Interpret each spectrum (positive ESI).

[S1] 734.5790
(554.5157, 100) <C34H68NO4+>;(282.2802, 61) <C18H36NO+>;(572.5248, 38) <C34H70NO5+>;(555.5192, 38);(184.0737, 24) <C9H12O4+•>;(264.2666, 24);(300.2900, 20) <C18H38NO2+>;(283.2840, 16);(536.5007, 15);(573.5322, 13);(200.9512, 13);(226.9512, 12);(265.2508, 11);(537.5074, 9)
Call: C40H80NO10+; most likely C40H79NO10 as [M+H]+. No structure assigned. Likely class: Sphingolipids. RT = 560 s

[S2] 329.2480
(329.2492, 100) <C22H33O2+ precursor>;(131.0857, 84) <C10H11+>;(133.1007, 79) <C10H13+>;(145.1015, 74) <C11H13+>;(119.0862, 71) <C9H11+>;(159.1182, 70);(161.1331, 52) <C12H17+>;(147.1173, 52) <C11H15+>;(95.0860, 43) <C7H11+>;(173.1321, 42) <C13H17+>;(105.0707, 37) <C8H9+>;(93.0708, 34) <C7H9+>;(91.0547, 33) <C7H7+>;(107.0857, 33) <C8H11+>
Call: The ion is C22H33O2+. Likely class: Fatty Acyls. RT = 475 s

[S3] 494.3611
(322.3470, 100) <C22H44N+>;(323.3511, 25);(340.3578, 15) <C22H46NO+>;(494.3633, 7) <C25H53NO6P+ precursor>;(476.3473, 5);(420.3257, 5) <C22H47NO4P+>;(341.3635, 5);(155.0094, 5);(324.3514, 4);(184.0748, 2);(142.0266, 2)
Call: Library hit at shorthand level: LPE O-20:1 | C25H52NO6P | [M+H]+. Double-bond position and branching are not determined. Class: ether lysophosphatidylethanolamine. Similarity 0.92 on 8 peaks. RT = 469 s

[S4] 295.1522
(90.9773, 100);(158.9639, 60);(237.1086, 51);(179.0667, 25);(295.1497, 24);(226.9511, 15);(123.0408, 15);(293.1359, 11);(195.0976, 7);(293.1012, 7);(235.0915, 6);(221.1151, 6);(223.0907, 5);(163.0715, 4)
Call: Unknown. RT = 630 s

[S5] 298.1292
(234.1124, 100) <C13H16NO3+>;(262.1064, 51);(120.0807, 51) <C8H10N+>;(132.0808, 44) <C9H10N+>;(130.0651, 36) <C9H8N+>;(216.1029, 36) <C13H14NO2+>;(131.0556, 35);(144.0821, 31);(156.0802, 25) <C11H10N+>;(280.1180, 20) <C14H18NO5+>;(87.0319, 19);(235.1155, 18);(170.0977, 17);(91.0540, 16) <C7H7+>
Call: C14H20NO6+; most likely C14H19NO6 as [M+H]+. No structure assigned. Likely class: Carboxylic acids and derivatives. RT = 37 s.
Chance of each structure for C14H19NO6 [M+H]+: O=C(O)C(Cc1ccccc1)NCC1(O)OCC(O)C1O (0.28); O=CC(NC(Cc1ccccc1)C(=O)O)C(O)C(O)CO (in silico) (0.05); O=C(O)C(Cc1ccccc1)N=CC(O)C(O)C(O)CO (in silico) (0.03); not listed (0.64)

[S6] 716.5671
(264.2687, 100) <C18H34N+>;(164.9197, 36);(518.4918, 30) <C34H64NO2+>;(252.2680, 24) <C17H34N+>;(536.5026, 21) <C34H66NO3+>;(265.2725, 18);(232.9076, 16);(506.4877, 13);(698.5526, 11);(282.2774, 11);(520.5088, 11) <C34H66NO2+>;(200.9536, 10);(226.9521, 10);(142.9384, 9)
Call: C40H78NO9+; most likely C40H77NO9 as [M+H]+. No structure assigned. Likely class: Sphingolipids. RT = 579 s

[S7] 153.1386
(153.1384, 100) <C9H17N2+ precursor>;(96.0818, 17) <C6H10N+>;(125.1072, 11) <C7H13N2+>;(111.0921, 8) <C6H11N2+>;(137.0953, 4);(138.1127, 4)
Call: The ion is C9H17N2+. Likely class: Azepanes. RT = 695 s

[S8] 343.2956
(240.2320, 100) <C15H30NO+>;(241.2307, 13);(183.1734, 12);(109.1023, 4);(163.0400, 4);(123.0809, 4);(155.0691, 3);(95.0852, 3);(158.9267, 3)
Call: The ion is C19H39N2O3+. Likely class: Carboxylic acids and derivatives. RT = 310 s

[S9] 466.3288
(327.2893, 100) <C20H39O3+>;(328.2909, 19);(98.9838, 19) <H4O4P+>;(173.0196, 16);(155.0112, 10) <C3H8O5P+>;(142.0259, 10) <C2H9NO4P+>;(296.2940, 9) <C19H38NO+>;(123.0416, 7);(307.3002, 5) <C21H39O+>;(139.0390, 4) <C7H7O3+>;(97.1063, 4)
Call: The ion is C23H49NO6P+. Likely class: Glycerophospholipids. RT = 401 s

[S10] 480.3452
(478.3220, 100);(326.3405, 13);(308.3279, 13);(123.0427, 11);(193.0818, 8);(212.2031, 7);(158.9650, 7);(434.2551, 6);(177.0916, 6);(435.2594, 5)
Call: Unknown. RT = 451 s

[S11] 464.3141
(292.3000, 100) <C20H38N+>;(310.3109, 34) <C20H40NO+>;(293.3036, 25);(464.3136, 9) <C23H47NO6P+ precursor>;(446.3035, 8) <C23H45NO5P+>;(311.3142, 7);(390.2770, 7) <C20H41NO4P+>;(155.0111, 6) <C3H8O5P+>;(95.0855, 3);(84.0812, 3);(98.9847, 3);(294.3093, 2)
Call: C23H47NO6P+; most likely C23H46NO6P as [M+H]+. No structure assigned. Likely class: Glycerophospholipids. RT = 404 s.
Chance of each structure for C23H46NO6P [M+H]+: CCCCCC=CCC=CCCCCCCCCNCCOP(=O)(O)OCC(O)CO (in silico) (0.13); not listed (0.87)

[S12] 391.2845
(355.2624, 100) <C24H35O2+>;(159.1173, 64) <C12H15+>;(161.1335, 35) <C12H17+>;(147.1170, 33) <C11H15+>;(173.1317, 30);(133.1013, 23) <C10H13+>;(145.1009, 22) <C11H13+>;(135.1161, 21) <C10H15+>;(356.2673, 20);(213.1646, 19) <C16H21+>;(337.2511, 18);(109.1029, 17);(119.0827, 17);(121.1023, 17) <C9H13+>
Call: C24H39O4+; most likely C24H38O4 as [M+H]+. No structure assigned. Likely class: Steroids and steroid derivatives. RT = 288 s.
Chance of each structure: CC(CCC(=O)O)C1CCC2C3CC(=O)C4CC(O)CCC4(C)C3CCC12C as [M+H]+ (0.16); 3beta,7beta-Dihydroxychol-5-en-24-oic Acid, CC(CCC(=O)O)C1CCC2C3C(O)C=C4CC(O)CCC4(C)C3CCC12C as [M+H]+ (0.06); Muricholic acid, CC(CCC(=O)O)C1CCC2C3C(O)C(O)C4CC(O)CCC4(C)C3CCC12C as [M+H-H2O]+ (0.04); 12alpha-hydroxy-3-oxo-5beta-cholan-24-oate, CC(CCC(=O)O)C1CCC2C3CCC4CC(=O)CCC4(C)C3CC(O)C12C as [M+H]+ (0.04); not listed (0.70)

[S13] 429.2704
(229.1546, 100) <C11H21N2O3+>;(173.1287, 53) <C8H17N2O2+>;(86.0961, 18) <C5H12N+>;(129.1016, 14) <C6H13N2O+>;(230.1591, 13);(110.0712, 11) <C5H8N3+>;(84.0802, 8) <C5H10N+>;(132.1032, 7);(183.1523, 6);(228.1387, 6) <C15H18NO+>;(258.0721, 5) <C9H12N3O6+>;(235.0856, 5);(186.0858, 5);(201.1252, 5)
Call: C20H37N4O6+; most likely C20H36N4O6 as [M+H]+. No structure assigned. RT = 177 s.
Chance of each structure for C20H36N4O6 [M+H]+: CCC(C)C(NC(=O)C1CCCN1C(=O)C(NC(=O)C(N)C(C)O)C(C)C)C(=O)O (in silico) (0.07); CC(C)CC(NC(=O)C1CCCN1C(=O)C(NC(=O)C(N)C(C)O)C(C)C)C(=O)O (in silico) (0.06); not listed (0.87)

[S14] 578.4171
(184.0732, 100) <C5H15NO4P+>;(578.4208, 28) <C30H61NO7P+ precursor>;(104.1069, 16) <C5H14NO+>;(560.4046, 8);(185.0774, 7);(395.3513, 4);(86.0976, 4);(124.9980, 3);(258.1132, 3);(95.0835, 3);(575.4136, 2);(223.0958, 2)
Call: Lipid: LPC 22:1 (C30H60NO7P, [M+H]+). RT = 468 s

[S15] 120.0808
(103.0540, 100) <C8H7+>;(91.0545, 51) <C7H7+>;(77.0396, 39) <C6H5+>;(105.0446, 21);(120.0803, 17) <C8H10N+ precursor>;(104.0564, 14);(102.0465, 11) <C8H6+•>;(92.0575, 8);(118.0659, 8);(95.0492, 8);(93.0704, 4) <C7H9+>
Call: The ion is C8H10N+. RT = 32 s

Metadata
Species: Mus musculus
MS platform: maXis
Preparation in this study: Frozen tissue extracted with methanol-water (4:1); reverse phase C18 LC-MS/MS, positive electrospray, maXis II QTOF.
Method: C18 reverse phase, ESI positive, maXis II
Treatment: gavage of labeled Tyr-CA
Medium: normal chow
Extract: methanol-water (4:1)
Sex: male
Latitude and longitude as deposited: 32.88 N, 117.23 W
Material: colon
Study: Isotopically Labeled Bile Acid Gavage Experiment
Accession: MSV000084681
